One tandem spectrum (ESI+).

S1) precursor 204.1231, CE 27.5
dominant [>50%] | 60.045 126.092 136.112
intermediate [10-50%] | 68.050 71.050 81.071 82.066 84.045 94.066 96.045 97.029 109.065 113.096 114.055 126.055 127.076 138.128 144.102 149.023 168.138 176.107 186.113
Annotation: Ion formula C9H18NO4+; adduct and structure open. Estimated probability 1.00.
Peak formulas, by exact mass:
186.113 C9H16NO3+ (loss of H2O)
144.102 C7H14NO2+ (loss of C2H4O2)
127.076 C7H11O2+ (loss of C2H7NO2)
126.092 C7H12NO+ (loss of C2H6O3)
126.055 C6H8NO2+ (loss of C3H10O2)
114.055 C5H8NO2+ (loss of C4H10O2)
113.096 C7H13O+ (loss of C2H5NO3)
109.065 C7H9O+ (loss of C2H9NO3)
97.029 C5H5O2+ (loss of C4H13NO2)
96.045 C5H6NO+ (loss of C4H12O3)
94.066 C6H8N+ (loss of C3H10O4)
84.045 C4H6NO+ (loss of C5H12O3)
82.066 C5H8N+ (loss of C4H10O4)
81.071 C6H9+ (loss of C3H9NO4)
71.050 C4H7O+ (loss of C5H11NO3)
68.050 C4H6N+ (loss of C5H12O4)
60.045 C2H6NO+ (loss of C7H12O3)

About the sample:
Source given for the study: Indigofera bungeana
MS platform: Q Exactive
Data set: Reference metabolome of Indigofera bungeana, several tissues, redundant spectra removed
